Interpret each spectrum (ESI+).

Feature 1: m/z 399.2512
[98.9841,81] H4O4P+
[101.0959,138] C6H13O+
[123.0417,30]
[125.0000,53] C2H6O4P+
[143.0105,181] C2H8O5P+
[199.0732,1000] C6H16O5P+
[243.0996,50] C8H20O6P+
[267.1208,37]
[299.1622,214] C12H28O6P+
[381.3165,36]
ID: Formula C18H39O7P, ion [M+H]+. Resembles Tri(butoxyethyl)phosphate (CCCCOCCOP(=O)(OCCOCCCC)OCCOCCCC) but not peak for peak; possibly an isomer. Compound class: Organic phosphoric acids and derivatives. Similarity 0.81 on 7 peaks. Retention 15.1 min.

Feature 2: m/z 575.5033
[93.0697,71] C7H9+
[95.0854,416] C7H11+
[97.1010,87] C7H13+
[107.0855,64] C8H11+
[109.1012,294] C8H13+
[121.1013,82] C9H13+
[123.1169,204] C9H15+
[133.1013,66] C10H13+
[135.1171,72] C10H15+
[137.1327,104] C10H17+
[161.1327,64] C12H17+
[239.2373,119] C16H31O+
[263.2373,159] C18H31O+
[575.5040,1000] C37H67O4+ precursor
ID: The ion is C37H67O4+. Likely class: Glycerolipids. Estimated probability 0.99. Retention 15.2 min.

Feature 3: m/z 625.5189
[91.0540,209] C7H7+
[93.0697,162] C7H9+
[95.0853,341] C7H11+
[105.0698,181] C8H9+
[107.0854,135] C8H11+
[109.1011,214] C8H13+
[119.0856,260] C9H11+
[121.1012,275] C9H13+
[133.1013,191] C10H13+
[135.1170,204] C10H15+
[203.1797,238] C15H23+
[265.2527,166] C18H33O+
[339.2895,1000] C21H39O3+
[625.5187,454] C41H69O4+ precursor
ID: Ion C41H69O4+, likely [M+H-H2O]+ of C41H70O5; structure open. Likely class: Glycerolipids. Estimated probability 0.98. Retention 15.2 min.

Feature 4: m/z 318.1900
[95.0856,52] C7H11+
[97.0646,398] C6H9O+
[99.0439,1000] C5H7O2+
[101.0596,127] C5H9O2+
[109.0644,62] C7H9O+
[113.0596,87] C6H9O2+
[115.0753,360] C6H11O2+
[123.0805,86] C8H11O+
[141.0909,98] C8H13O2+
[145.0499,55] C6H9O4+
[157.0860,621] C8H13O3+
[169.0862,61] C9H13O3+
[203.0919,50] C9H15O5+
[318.1903,274] C15H28NO6+ precursor
ID: Ion C15H28NO6+, likely [M+NH4]+ of C15H24O6; structure open. Estimated probability 0.93. Retention 15.3 min.

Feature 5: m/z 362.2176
[97.0646,936] C6H9O+
[99.0440,1000] C5H7O2+
[101.0598,472] C5H9O2+
[109.1014,329] C8H13+
[113.0597,872] C6H9O2+
[115.0752,529] C6H11O2+
[123.0803,489] C8H11O+
[132.1383,828]
[133.1418,299]
[137.0964,268] C9H13O+
[157.0860,281] C8H13O3+
[243.1574,433]
[319.8292,270]
[320.8407,422]
ID: The ion is C17H32NO7+. Estimated probability 0.97. Retention 15.3 min.

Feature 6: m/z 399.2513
[98.9840,84] H4O4P+
[101.0960,125] C6H13O+
[125.0000,49] C2H6O4P+
[143.0106,195] C2H8O5P+
[199.0732,1000] C6H16O5P+
[243.0999,46] C8H20O6P+
[267.1203,36]
[299.1622,226] C12H28O6P+
[381.3157,35]
ID: Formula C18H39O7P, ion [M+H]+. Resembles Tri(butoxyethyl)phosphate (CCCCOCCOP(=O)(OCCOCCCC)OCCOCCCC) but not peak for peak; possibly an isomer. Compound class: Organic acids and derivatives / Organic phosphoric acids and derivatives. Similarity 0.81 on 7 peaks. Retention 15.3 min.

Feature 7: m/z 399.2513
[98.9840,90] H4O4P+
[101.0959,131] C6H13O+
[124.9999,47] C2H6O4P+
[143.0105,202] C2H8O5P+
[199.0731,1000] C6H16O5P+
[243.0997,41] C8H20O6P+
[267.1204,45]
[299.1621,220] C12H28O6P+
[381.3152,32]
ID: Tentative: Tri(butoxyethyl)phosphate (C18H39O7P, [M+H]+), CCCCOCCOP(=O)(OCCOCCCC)OCCOCCCC, or a close isomer. Compound class: Organic phosphoric acids and derivatives. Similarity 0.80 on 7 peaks. Retention 15.5 min.

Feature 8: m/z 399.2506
[98.9840,84] H4O4P+
[101.0959,133] C6H13O+
[123.0418,30]
[124.9998,43] C2H6O4P+
[143.0105,204] C2H8O5P+
[199.0732,1000] C6H16O5P+
[243.0998,45] C8H20O6P+
[267.1208,43]
[299.1620,226] C12H28O6P+
[381.3138,36]
ID: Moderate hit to Tri(butoxyethyl)phosphate, CCCCOCCOP(=O)(OCCOCCCC)OCCOCCCC; C18H39O7P as [M+H]+. The formula is firmer than the structure. Class: Organic acids and derivatives / Organic phosphoric acids and derivatives. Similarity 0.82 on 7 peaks. Retention 15.6 min.

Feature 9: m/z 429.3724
[149.0965,68] C10H13O+
[163.1123,186] C11H15O+
[165.0914,1000] C10H13O2+
[175.1122,54] C12H15O+
[177.0915,92] C11H13O2+
[191.1071,109] C12H15O2+
[205.1229,150] C13H17O2+
[219.1385,119] C14H19O2+
[233.1543,72] C15H21O2+
[247.1701,44] C16H23O2+
[289.2169,47] C19H29O2+
[303.2327,54] C20H31O2+
[401.3425,63] C27H45O2+ loss of C2H4
[429.3740,580] C29H49O2+ precursor
ID: The ion is C29H49O2+. Likely class: Prenol lipids. Estimated probability 0.99. Retention 15.9 min.

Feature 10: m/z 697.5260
[146.9821,164] C2H5NaO4P+
[474.4679,34]
[492.4784,30]
[514.4599,1000]
[515.4634,127]
[638.4533,365] C34H66NNaO6P+ loss of C3H9N
[639.4565,53]
ID: [M+Na]+ of SM 32:1;O2, C37H75N2O6P. Estimated probability 0.97. Retention 15.9 min.

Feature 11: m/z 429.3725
[149.0963,59] C10H13O+
[163.1121,187] C11H15O+
[165.0912,1000] C10H13O2+
[175.1119,52] C12H15O+
[177.0913,83] C11H13O2+
[191.1069,100] C12H15O2+
[205.1227,138] C13H17O2+
[219.1383,104] C14H19O2+
[233.1540,67] C15H21O2+
[289.2169,42] C19H29O2+
[303.2324,42] C20H31O2+
[401.3420,54] C27H45O2+ loss of C2H4
[411.3627,40] C29H47O+ loss of H2O
[429.3735,529] C29H49O2+ precursor
ID: The ion is C29H49O2+. Likely class: Prenol lipids. Estimated probability 0.98. Retention 16.0 min.

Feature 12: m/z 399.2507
[98.9840,89] H4O4P+
[101.0959,144] C6H13O+
[124.9998,59] C2H6O4P+
[143.0105,213] C2H8O5P+
[199.0731,1000] C6H16O5P+
[243.0992,49] C8H20O6P+
[267.1208,39]
[299.1621,217] C12H28O6P+
[381.3166,37]
ID: Formula C18H39O7P, ion [M+H]+. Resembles Tri(butoxyethyl)phosphate (CCCCOCCOP(=O)(OCCOCCCC)OCCOCCCC) but not peak for peak; possibly an isomer. Class: Organic acids and derivatives > Organic phosphoric acids and derivatives. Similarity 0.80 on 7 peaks. Retention 16.2 min.

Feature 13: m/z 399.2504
[98.9841,137]
[101.0960,180]
[123.0416,34]
[125.0001,68] C2H6O4P+
[143.0106,260] C2H8O5P+
[199.0732,1000] C6H16O5P+
[243.0993,39] C8H20O6P+
[267.1203,49]
[296.2947,55]
[299.1621,145] C12H28O6P+
[381.3160,35]
ID: Tentative: Tri(butoxyethyl)phosphate (C18H39O7P, [M+H]+), CCCCOCCOP(=O)(OCCOCCCC)OCCOCCCC, or a close isomer. Belongs to Organic acids and derivatives / Organic phosphoric acids and derivatives. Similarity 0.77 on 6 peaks. Retention 16.4 min.

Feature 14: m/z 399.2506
[98.9841,145]
[101.0960,179]
[111.0441,34]
[123.0417,33]
[124.9998,83] C2H6O4P+
[143.0106,264] C2H8O5P+
[199.0732,1000] C6H16O5P+
[243.0994,47] C8H20O6P+
[267.1204,60]
[296.2956,32]
[299.1622,163] C12H28O6P+
[381.3161,62]
ID: Level 3: C18H39O7P | [M+H]+ | Tri(butoxyethyl)phosphate or isomer | CCCCOCCOP(=O)(OCCOCCCC)OCCOCCCC. Belongs to Organic acids and derivatives > Organic phosphoric acids and derivatives. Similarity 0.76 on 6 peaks. Retention 16.7 min.

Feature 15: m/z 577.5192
[95.0854,313] C7H11+
[97.1010,157] C7H13+
[109.1012,220] C8H13+
[111.1168,89] C8H15+
[121.1013,150] C9H13+
[123.1170,136] C9H15+
[135.1170,146] C10H15+
[137.1328,81] C10H17+
[149.1327,71] C11H17+
[237.2217,72] C16H29O+
[239.2374,70] C16H31O+
[247.2424,46] C18H31+
[265.2529,120] C18H33O+
[577.5197,1000] C37H69O4+ precursor
ID: The ion is C37H69O4+. Likely class: Glycerolipids. Estimated probability 1.00. Retention 16.8 min.

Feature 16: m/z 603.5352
[93.0698,132] C7H9+
[95.0855,713] C7H11+
[97.1011,207] C7H13+
[107.0856,118] C8H11+
[109.1013,469] C8H13+
[111.1169,109] C8H15+
[121.1014,162] C9H13+
[123.1171,323] C9H15+
[133.1015,123] C10H13+
[135.1172,138] C10H15+
[137.1329,164] C10H17+
[175.1485,95] C13H19+
[263.2376,213] C18H31O+
[603.5359,1000] C39H71O4+ precursor
ID: Ion C39H71O4+, likely [M+H-H2O]+ of C39H72O5; structure open. Likely class: Glycerolipids. Estimated probability 0.92. Retention 17.2 min.

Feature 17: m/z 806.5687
[184.0727,688] C5H15NO4P+
[622.5461,129]
[623.5139,46] C38H72O4P+
[745.7097,116]
[746.5806,1000]
[747.5198,340] C43H74NO7P+•
ID: Lipid: PC 38:6 (C46H80NO8P, [M+H]+). Sum composition; the individual chains are not resolved. Retention 17.5 min.

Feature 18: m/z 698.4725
[120.9662,513]
[145.9980,45] C2H6NNaO3P+
[164.0086,856] C2H8NNaO4P+
[209.1903,44] C14H25O+
[385.1757,91] C17H31NaO6P+
[429.2384,41]
[447.2489,41]
[535.4726,1000] C34H63O4+
[557.4545,881] C34H62NaO4+
[575.4659,34]
[655.4324,179] C34H65NaO8P+ loss of C2H5N
[698.4745,34] C36H70NNaO8P+ precursor
ID: Ion C36H70NNaO8P+, likely [M+Na]+ of C36H70NO8P; structure open. Likely class: Glycerophospholipids. Estimated probability 0.99. Retention 18.1 min.

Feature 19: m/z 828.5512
[146.9820,353] C2H5NaO4P+
[513.2386,41] C27H39NaO6P+
[623.5045,193] C41H67O4+
[645.4859,1000]
[646.4905,124]
[769.4794,154] C43H71NaO8P+ loss of C3H9N
ID: Ion C46H80NNaO8P+, likely [M+Na]+ of C46H80NO8P; structure open. Likely class: Glycerophospholipids. Estimated probability 0.97. Retention 18.2 min.

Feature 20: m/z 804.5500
[146.9820,451] C2H5NaO4P+
[313.2744,85] C19H37O3+
[489.2383,46] C25H39NaO6P+
[599.5046,153] C39H67O4+
[600.5087,30]
[621.4864,1000]
[622.4898,195]
[745.4794,171] C41H71NaO8P+ loss of C3H9N
[746.4840,36]
[804.5523,46] C44H80NNaO8P+ precursor
ID: Ion C44H80NNaO8P+, likely [M+Na]+ of C44H80NO8P; structure open. Likely class: Glycerophospholipids. Estimated probability 0.95. Retention 18.6 min.

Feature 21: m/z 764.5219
[91.0540,117] C7H7+
[93.0697,86] C7H9+
[95.0853,154] C7H11+
[105.0698,92] C8H9+
[109.1011,100] C8H13+
[117.0699,94] C9H9+
[119.0855,106] C9H11+
[131.0856,119] C10H11+
[145.1012,86] C11H13+
[239.2373,86] C16H31O+
[313.2741,133] C19H37O3+
[354.2792,79] C24H36NO+
[385.2738,62] C25H37O3+
[623.5041,1000] C41H67O4+
ID: phosphatidylethanolamine; PE 38:6; C43H74NO8P; [M+H]+. Retention 18.8 min.

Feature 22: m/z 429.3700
[149.0963,54] C10H13O+
[163.1121,200] C11H15O+
[165.0912,1000] C10H13O2+
[175.1120,55] C12H15O+
[177.0913,74] C11H13O2+
[191.1070,89] C12H15O2+
[205.1227,139] C13H17O2+
[219.1383,105] C14H19O2+
[233.1540,67] C15H21O2+
[289.2166,47] C19H29O2+
[303.2324,55] C20H31O2+
[401.3422,61] C27H45O2+ loss of C2H4
[411.3628,47] C29H47O+ loss of H2O
[429.3735,748] C29H49O2+ precursor
ID: The ion is C29H49O2+. Likely class: Prenol lipids. Estimated probability 0.98. Retention 19.0 min.
Chance of each structure for C29H48O2 [M+H]+: 0.26 Cc1c(C)c2c(c(C)c1O)CCC(C)(C=CCC(C)CCCC(C)CCCC(C)C)O2 | 0.74 not listed

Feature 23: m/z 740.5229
[91.0542,58] C7H7+
[95.0854,80] C7H11+
[119.0856,62] C9H11+
[146.9820,194]
[184.0737,112] C5H15NO4P+
[203.1797,107] C15H23+
[239.2373,54] C16H31O+
[313.2743,601] C19H37O3+
[330.2805,64] C22H36NO+
[556.5073,1000] C37H66NO2+
[557.5105,780]
[599.5046,647] C39H67O4+
[680.5006,411] C39H71NO6P+ loss of C2H4O2
[681.5031,368]
ID: The ion is C41H75NO8P+. Likely class: Glycerophospholipids. Estimated probability 1.00. Retention 19.3 min.

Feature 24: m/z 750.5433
[91.0540,168] C7H7+
[93.0697,191] C7H9+
[95.0853,172] C7H11+
[105.0698,158] C8H9+
[119.0856,212] C9H11+
[121.1011,153] C9H13+
[133.1013,164] C10H13+
[184.0735,1000] C5H15NO4P+
[292.3003,195] C20H38N+
[354.2794,400] C24H36NO+
[361.2739,640] C23H37O3+
[387.2896,219] C25H39O3+
[390.2768,283] C20H41NO4P+
[609.5252,820] C41H69O3+
ID: The ion is C43H77NO7P+. Likely class: Glycerophospholipids. Estimated probability 0.99. Retention 20.0 min.

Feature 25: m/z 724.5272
[91.0541,128] C7H7+
[93.0697,107] C7H9+
[95.0854,120] C7H11+
[105.0698,118] C8H9+
[119.0856,197] C9H11+
[121.1013,111] C9H13+
[129.0548,142] C6H9O3+
[131.0857,94] C10H11+
[133.1013,142] C10H13+
[203.1797,225] C15H23+
[266.2847,307] C18H36N+
[269.2267,95] C20H29+
[361.2742,1000] C23H37O3+
[364.2615,428] C18H39NO4P+
ID: The ion is C41H75NO7P+. Likely class: Glycerophospholipids. Estimated probability 1.00. Retention 20.2 min.

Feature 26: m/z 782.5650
[146.9819,1000] C2H5NaO4P+
[184.0736,194]
[467.2540,58] C23H41NaO6P+
[577.5193,517]
[599.5012,828]
[723.4948,286] C39H73NaO8P+ loss of C3H9N
[782.5675,107] C42H82NNaO8P+ precursor
ID: [M+Na]+ of PC 34:1, C42H82NO8P. Estimated probability 0.97. Retention 20.5 min.

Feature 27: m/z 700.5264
[95.0854,61] C7H11+
[109.1012,34] C8H13+
[263.2377,31] C18H31O+
[266.2848,106] C18H36N+
[337.2745,1000] C21H37O3+
[364.2619,158] C18H39NO4P+
ID: [M+H]+ of PE O-34:3, C39H74NO7P; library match, given at the level the spectrum supports. Sum composition; the individual chains are not resolved. Belongs to ether phosphatidylethanolamine. Retention 20.6 min.

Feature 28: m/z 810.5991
[124.9999,38]
[146.9820,131]
[184.0736,1000] C5H15NO4P+
[604.5400,53]
[626.5216,106]
[627.5239,33]
ID: Ion C46H85NO8P+, likely [M+H]+ of C46H84NO8P; structure open. Likely class: Glycerophospholipids. Estimated probability 0.99. Retention 20.8 min.

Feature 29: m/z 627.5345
[91.0540,209] C7H7+
[93.0697,112] C7H9+
[95.0853,322] C7H11+
[97.1010,105] C7H13+
[105.0697,160] C8H9+
[109.1011,203] C8H13+
[119.0855,266] C9H11+
[123.1169,127] C9H15+
[133.1013,193] C10H13+
[147.1171,97] C11H15+
[203.1795,221] C15H23+
[341.3054,1000] C21H41O3+
[395.3162,103] C24H43O4+
[627.5341,412] C41H71O4+ precursor
ID: Ion C41H71O4+, likely [M+H-H2O]+ of C41H72O5; structure open. Likely class: Glycerolipids. Estimated probability 0.95. Retention 21.2 min.

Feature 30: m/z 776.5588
[91.0541,106] C7H7+
[93.0698,96] C7H9+
[95.0855,62] C7H11+
[105.0699,77] C8H9+
[107.0856,62] C8H11+
[119.0857,87] C9H11+
[131.0859,86] C10H11+
[133.1015,69] C10H13+
[145.1016,65] C11H13+
[184.0738,178] C5H15NO4P+
[294.3161,219] C20H40N+
[385.2749,1000] C25H37O3+
[386.2780,131]
[392.2935,264]
ID: The ion is C45H79NO7P+. Likely class: Glycerophospholipids. Estimated probability 1.00. Retention 21.5 min.

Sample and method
Source: Homo sapiens
Mass spectrometer: LTQ Velos ETD
Study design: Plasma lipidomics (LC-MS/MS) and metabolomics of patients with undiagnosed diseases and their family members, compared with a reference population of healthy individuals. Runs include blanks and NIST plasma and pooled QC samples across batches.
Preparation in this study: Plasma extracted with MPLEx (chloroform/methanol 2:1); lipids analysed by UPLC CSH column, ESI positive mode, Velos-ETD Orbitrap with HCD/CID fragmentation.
Method: LC-MS/MS lipidomics, positive mode
Material: blood plasma
Dataset: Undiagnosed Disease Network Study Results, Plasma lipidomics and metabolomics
